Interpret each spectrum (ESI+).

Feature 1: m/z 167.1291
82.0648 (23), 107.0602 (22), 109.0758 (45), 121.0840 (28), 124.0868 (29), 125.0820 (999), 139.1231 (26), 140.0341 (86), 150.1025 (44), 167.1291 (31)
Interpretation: The ion is C8H15N4+. Estimated probability 1.00. It comes off at 13.3 min.
Peak formulas, by exact mass: 109.0758: C6H9N2+; 125.0820: C5H9N4+; 150.1025: C8H12N3+; 167.1291: C8H15N4+ precursor

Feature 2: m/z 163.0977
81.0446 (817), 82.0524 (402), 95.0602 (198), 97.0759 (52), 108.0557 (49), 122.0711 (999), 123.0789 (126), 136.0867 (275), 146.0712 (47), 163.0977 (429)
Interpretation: The ion is C8H11N4+. Estimated probability 1.00. It comes off at 13.3 min.
Peak formulas, by exact mass: 81.0446: C4H5N2+; 95.0602: C5H7N2+; 97.0759: C5H9N2+; 108.0557: C5H6N3+; 122.0711: C6H8N3+; 123.0789: C6H9N3+•; 136.0867: C7H10N3+; 146.0712: C8H8N3+; 163.0977: C8H11N4+ precursor

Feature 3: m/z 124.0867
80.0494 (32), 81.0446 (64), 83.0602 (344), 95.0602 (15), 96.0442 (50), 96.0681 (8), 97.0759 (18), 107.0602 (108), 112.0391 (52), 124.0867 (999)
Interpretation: The ion is C6H10N3+. Estimated probability 1.00. It comes off at 13.3 min.
Peak formulas, by exact mass: 80.0494: C5H6N+; 81.0446: C4H5N2+; 83.0602: C4H7N2+; 95.0602: C5H7N2+; 97.0759: C5H9N2+; 107.0602: C6H7N2+; 124.0867: C6H10N3+ precursor

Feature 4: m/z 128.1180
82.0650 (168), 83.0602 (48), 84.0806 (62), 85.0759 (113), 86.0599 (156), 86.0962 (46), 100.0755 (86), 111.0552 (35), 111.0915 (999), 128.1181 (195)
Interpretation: Ion C6H14N3+, likely [M+H]+ of C6H13N3; structure open. Estimated probability 0.91. It comes off at 13.3 min.
Peak formulas, by exact mass: 82.0650: C5H8N+; 83.0602: C4H7N2+; 84.0806: C5H10N+; 85.0759: C4H9N2+; 86.0962: C5H12N+; 111.0915: C6H11N2+; 128.1181: C6H14N3+ precursor

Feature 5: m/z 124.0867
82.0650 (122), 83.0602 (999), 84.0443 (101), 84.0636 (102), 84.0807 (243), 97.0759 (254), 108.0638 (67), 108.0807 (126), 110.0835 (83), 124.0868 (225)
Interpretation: The ion is C6H10N3+. Estimated probability 1.00. It comes off at 13.4 min.
Peak formulas, by exact mass: 82.0650: C5H8N+; 83.0602: C4H7N2+; 84.0807: C5H10N+; 97.0759: C5H9N2+; 124.0868: C6H10N3+ precursor

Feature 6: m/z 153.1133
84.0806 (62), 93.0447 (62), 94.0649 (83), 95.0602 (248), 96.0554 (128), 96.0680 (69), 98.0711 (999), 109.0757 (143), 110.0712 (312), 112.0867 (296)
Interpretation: Ion C7H13N4+, likely [M+H]+ of C7H12N4; structure open. Estimated probability 0.96. It comes off at 13.4 min.
Peak formulas, by exact mass: 84.0806: C5H10N+; 93.0447: C5H5N2+; 94.0649: C6H8N+; 95.0602: C5H7N2+; 96.0554: C4H6N3+; 98.0711: C4H8N3+; 109.0757: C6H9N2+; 110.0712: C5H8N3+; 112.0867: C5H10N3+

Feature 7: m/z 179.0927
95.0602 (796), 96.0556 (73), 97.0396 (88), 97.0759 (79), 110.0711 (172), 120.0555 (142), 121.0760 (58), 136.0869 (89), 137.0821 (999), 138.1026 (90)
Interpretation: The ion is C8H11N4O+. Estimated probability 0.96. It comes off at 13.4 min.
Peak formulas, by exact mass: 95.0602: C5H7N2+; 96.0556: C4H6N3+; 97.0396: C4H5N2O+; 97.0759: C5H9N2+; 110.0711: C5H8N3+; 120.0555: C6H6N3+; 121.0760: C7H9N2+; 136.0869: C7H10N3+; 137.0821: C6H9N4+

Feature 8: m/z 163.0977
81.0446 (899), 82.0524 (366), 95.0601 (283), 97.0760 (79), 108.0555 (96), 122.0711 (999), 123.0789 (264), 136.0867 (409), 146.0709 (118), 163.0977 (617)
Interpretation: The ion is C8H11N4+. Estimated probability 1.00. It comes off at 13.4 min.
Peak formulas, by exact mass: 81.0446: C4H5N2+; 95.0601: C5H7N2+; 97.0760: C5H9N2+; 108.0555: C5H6N3+; 122.0711: C6H8N3+; 123.0789: C6H9N3+•; 136.0867: C7H10N3+; 146.0709: C8H8N3+; 163.0977: C8H11N4+ precursor

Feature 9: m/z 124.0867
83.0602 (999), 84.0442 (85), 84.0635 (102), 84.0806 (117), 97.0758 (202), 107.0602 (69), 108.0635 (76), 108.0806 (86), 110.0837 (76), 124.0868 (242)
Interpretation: The ion is C6H10N3+. Estimated probability 1.00. It comes off at 13.4 min.
Peak formulas, by exact mass: 83.0602: C4H7N2+; 84.0806: C5H10N+; 97.0758: C5H9N2+; 107.0602: C6H7N2+; 124.0868: C6H10N3+ precursor

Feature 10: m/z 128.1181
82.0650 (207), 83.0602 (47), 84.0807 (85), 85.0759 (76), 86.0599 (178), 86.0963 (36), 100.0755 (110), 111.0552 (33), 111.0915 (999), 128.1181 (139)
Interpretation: Ion C6H14N3+, likely [M+H]+ of C6H13N3; structure open. Estimated probability 0.91. It comes off at 13.4 min.
Peak formulas, by exact mass: 82.0650: C5H8N+; 83.0602: C4H7N2+; 84.0807: C5H10N+; 85.0759: C4H9N2+; 111.0915: C6H11N2+; 128.1181: C6H14N3+ precursor

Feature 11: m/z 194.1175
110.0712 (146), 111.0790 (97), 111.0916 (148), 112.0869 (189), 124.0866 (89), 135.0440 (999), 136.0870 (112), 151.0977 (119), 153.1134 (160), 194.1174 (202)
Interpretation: The ion is C11H16NO2+. Estimated probability 0.90. It comes off at 13.4 min.
Peak formulas, by exact mass: 135.0440: C8H7O2+; 194.1174: C11H16NO2+ precursor

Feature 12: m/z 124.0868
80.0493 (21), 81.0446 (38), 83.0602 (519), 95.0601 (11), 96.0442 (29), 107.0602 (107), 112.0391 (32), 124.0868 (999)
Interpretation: The ion is C6H10N3+. Estimated probability 1.00. It comes off at 13.5 min.
Peak formulas, by exact mass: 80.0493: C5H6N+; 81.0446: C4H5N2+; 83.0602: C4H7N2+; 107.0602: C6H7N2+; 124.0868: C6H10N3+ precursor

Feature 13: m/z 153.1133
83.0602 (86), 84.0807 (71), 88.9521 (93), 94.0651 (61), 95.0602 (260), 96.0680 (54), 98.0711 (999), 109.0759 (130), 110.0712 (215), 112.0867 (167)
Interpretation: Ion C7H13N4+, likely [M+H]+ of C7H12N4; structure open. Estimated probability 0.96. It comes off at 13.5 min.
Peak formulas, by exact mass: 83.0602: C4H7N2+; 84.0807: C5H10N+; 94.0651: C6H8N+; 95.0602: C5H7N2+; 98.0711: C4H8N3+; 109.0759: C6H9N2+; 110.0712: C5H8N3+; 112.0867: C5H10N3+

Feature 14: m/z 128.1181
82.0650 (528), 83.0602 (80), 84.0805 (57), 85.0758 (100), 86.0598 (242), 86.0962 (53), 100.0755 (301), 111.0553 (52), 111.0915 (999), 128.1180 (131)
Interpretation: Ion C6H14N3+, likely [M+H]+ of C6H13N3; structure open. Estimated probability 0.90. It comes off at 13.5 min.
Peak formulas, by exact mass: 82.0650: C5H8N+; 83.0602: C4H7N2+; 84.0805: C5H10N+; 85.0758: C4H9N2+; 86.0962: C5H12N+; 111.0915: C6H11N2+; 128.1180: C6H14N3+ precursor

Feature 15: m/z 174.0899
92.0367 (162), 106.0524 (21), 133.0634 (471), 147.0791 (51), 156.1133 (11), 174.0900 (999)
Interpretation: Unknown. It comes off at 13.5 min.

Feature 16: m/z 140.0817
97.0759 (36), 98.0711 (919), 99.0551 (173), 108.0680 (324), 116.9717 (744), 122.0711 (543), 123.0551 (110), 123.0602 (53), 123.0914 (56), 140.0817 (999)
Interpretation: Ion C6H10N3O+, likely [M+H]+ of C6H9N3O; structure open. Estimated probability 0.95. It comes off at 13.5 min.
Peak formulas, by exact mass: 98.0711: C4H8N3+; 99.0551: C4H7N2O+; 122.0711: C6H8N3+; 123.0551: C6H7N2O+; 140.0817: C6H10N3O+ precursor

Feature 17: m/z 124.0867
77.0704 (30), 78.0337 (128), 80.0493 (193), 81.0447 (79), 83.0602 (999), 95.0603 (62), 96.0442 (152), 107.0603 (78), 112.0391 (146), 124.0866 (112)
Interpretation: The ion is C6H10N3+. Estimated probability 1.00. It comes off at 13.5 min.
Peak formulas, by exact mass: 78.0337: C5H4N+; 80.0493: C5H6N+; 81.0447: C4H5N2+; 83.0602: C4H7N2+; 95.0603: C5H7N2+; 107.0603: C6H7N2+; 124.0866: C6H10N3+ precursor

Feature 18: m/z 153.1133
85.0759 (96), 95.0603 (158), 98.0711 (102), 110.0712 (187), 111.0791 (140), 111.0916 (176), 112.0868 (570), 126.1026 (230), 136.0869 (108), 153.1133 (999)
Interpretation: The ion is C7H13N4+. Estimated probability 1.00. It comes off at 13.6 min.
Peak formulas, by exact mass: 85.0759: C4H9N2+; 95.0603: C5H7N2+; 98.0711: C4H8N3+; 110.0712: C5H8N3+; 111.0916: C6H11N2+; 112.0868: C5H10N3+; 126.1026: C6H12N3+; 136.0869: C7H10N3+; 153.1133: C7H13N4+ precursor

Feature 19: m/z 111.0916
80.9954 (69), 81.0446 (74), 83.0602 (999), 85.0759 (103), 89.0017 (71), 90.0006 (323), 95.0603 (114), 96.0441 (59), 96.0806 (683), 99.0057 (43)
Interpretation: The ion is C6H11N2+. Estimated probability 0.99. It comes off at 13.6 min.
Peak formulas, by exact mass: 81.0446: C4H5N2+; 83.0602: C4H7N2+; 85.0759: C4H9N2+; 95.0603: C5H7N2+

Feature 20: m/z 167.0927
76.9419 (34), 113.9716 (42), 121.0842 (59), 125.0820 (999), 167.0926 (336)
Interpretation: Ion C7H11N4O+, likely [M+H]+ of C7H10N4O; structure open. Estimated probability 0.95. It comes off at 13.6 min.
Peak formulas, by exact mass: 125.0820: C5H9N4+; 167.0926: C7H11N4O+ precursor

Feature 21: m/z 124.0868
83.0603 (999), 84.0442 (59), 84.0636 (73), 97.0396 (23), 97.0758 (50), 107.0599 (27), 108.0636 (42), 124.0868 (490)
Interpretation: The ion is C6H10N3+. Estimated probability 1.00. It comes off at 13.6 min.
Peak formulas, by exact mass: 83.0603: C4H7N2+; 97.0758: C5H9N2+; 124.0868: C6H10N3+ precursor

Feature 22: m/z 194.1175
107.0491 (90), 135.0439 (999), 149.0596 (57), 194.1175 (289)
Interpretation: The ion is C11H16NO2+. Estimated probability 0.99. It comes off at 13.7 min.
Peak formulas, by exact mass: 107.0491: C7H7O+; 135.0439: C8H7O2+; 149.0596: C9H9O2+; 194.1175: C11H16NO2+ precursor

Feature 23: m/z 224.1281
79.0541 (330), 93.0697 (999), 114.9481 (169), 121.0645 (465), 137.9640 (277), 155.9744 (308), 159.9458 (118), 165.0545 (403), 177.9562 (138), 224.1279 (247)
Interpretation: The ion is C12H18NO3+. Estimated probability 0.99. It comes off at 13.7 min.
Peak formulas, by exact mass: 79.0541: C6H7+; 93.0697: C7H9+; 121.0645: C8H9O+; 165.0545: C9H9O3+; 224.1279: C12H18NO3+ precursor

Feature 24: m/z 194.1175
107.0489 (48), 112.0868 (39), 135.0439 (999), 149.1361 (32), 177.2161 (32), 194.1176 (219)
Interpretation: The ion is C11H16NO2+. Estimated probability 0.99. It comes off at 13.7 min.
Peak formulas, by exact mass: 107.0489: C7H7O+; 135.0439: C8H7O2+; 194.1176: C11H16NO2+ precursor

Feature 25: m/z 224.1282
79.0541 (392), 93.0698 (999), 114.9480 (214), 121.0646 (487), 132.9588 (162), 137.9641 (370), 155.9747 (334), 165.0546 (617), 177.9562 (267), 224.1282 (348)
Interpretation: The ion is C12H18NO3+. Estimated probability 0.99. It comes off at 13.7 min.
Peak formulas, by exact mass: 79.0541: C6H7+; 93.0698: C7H9+; 121.0646: C8H9O+; 165.0546: C9H9O3+; 224.1282: C12H18NO3+ precursor

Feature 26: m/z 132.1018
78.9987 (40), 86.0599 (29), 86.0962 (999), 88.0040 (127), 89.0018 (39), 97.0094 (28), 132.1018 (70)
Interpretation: Ion C6H14NO2+, likely [M+H]+ of C6H13NO2; structure open. Estimated probability 0.98. It comes off at 13.8 min.
Candidates for C6H13NO2 [M+H]+, with the chance of each: Leucine, CC(C)CC(N)C(=O)O (0.07); Isoleucine, CCC(C)C(N)C(=O)O (0.06); Norleucine, CCCCC(N)C(=O)O (0.04); not listed (0.83)
Peak formulas, by exact mass: 86.0962: C5H12N+; 132.1018: C6H14NO2+ precursor

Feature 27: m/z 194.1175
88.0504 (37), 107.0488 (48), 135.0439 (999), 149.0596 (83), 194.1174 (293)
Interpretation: The ion is C11H16NO2+. Estimated probability 0.99. It comes off at 13.8 min.
Peak formulas, by exact mass: 107.0488: C7H7O+; 135.0439: C8H7O2+; 149.0596: C9H9O2+; 194.1174: C11H16NO2+ precursor

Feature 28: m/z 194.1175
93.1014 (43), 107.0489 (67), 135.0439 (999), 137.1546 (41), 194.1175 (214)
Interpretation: The ion is C11H16NO2+. Estimated probability 0.99. It comes off at 13.9 min.
Peak formulas, by exact mass: 107.0489: C7H7O+; 135.0439: C8H7O2+; 194.1175: C11H16NO2+ precursor

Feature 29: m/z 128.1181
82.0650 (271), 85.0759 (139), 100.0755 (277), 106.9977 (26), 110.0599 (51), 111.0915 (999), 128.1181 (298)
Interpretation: Ion C6H14N3+, likely [M+H]+ of C6H13N3; structure open. Estimated probability 0.88. It comes off at 14.0 min.
Peak formulas, by exact mass: 82.0650: C5H8N+; 85.0759: C4H9N2+; 111.0915: C6H11N2+; 128.1181: C6H14N3+ precursor

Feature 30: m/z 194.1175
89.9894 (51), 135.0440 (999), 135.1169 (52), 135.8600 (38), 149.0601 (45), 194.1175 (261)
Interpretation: The ion is C11H16NO2+. Estimated probability 0.99. It comes off at 14.1 min.
Peak formulas, by exact mass: 135.0440: C8H7O2+; 135.1169: C10H15+; 149.0601: C9H9O2+; 194.1175: C11H16NO2+ precursor

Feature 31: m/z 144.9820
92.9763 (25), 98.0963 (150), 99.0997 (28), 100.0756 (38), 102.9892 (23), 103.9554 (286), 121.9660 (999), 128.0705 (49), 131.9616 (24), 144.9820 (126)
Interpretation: Unassigned. It comes off at 14.1 min.

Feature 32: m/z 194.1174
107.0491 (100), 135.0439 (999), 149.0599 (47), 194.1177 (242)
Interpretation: The ion is C11H16NO2+. Estimated probability 0.99. It comes off at 14.1 min.
Peak formulas, by exact mass: 107.0491: C7H7O+; 135.0439: C8H7O2+; 149.0599: C9H9O2+; 194.1177: C11H16NO2+ precursor

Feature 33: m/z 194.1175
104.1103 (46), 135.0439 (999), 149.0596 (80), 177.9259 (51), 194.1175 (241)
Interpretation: The ion is C11H16NO2+. Estimated probability 0.99. It comes off at 14.2 min.
Peak formulas, by exact mass: 135.0439: C8H7O2+; 149.0596: C9H9O2+; 194.1175: C11H16NO2+ precursor

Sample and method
Mass spectrometer: Orbitrap Fusion
This injection: method: positive mode, Orbitrap Fusion; material: globomycin standard; run type: standard
Data set: Globomycin standard mass spectrums positive and negative mode MS and MS/MS
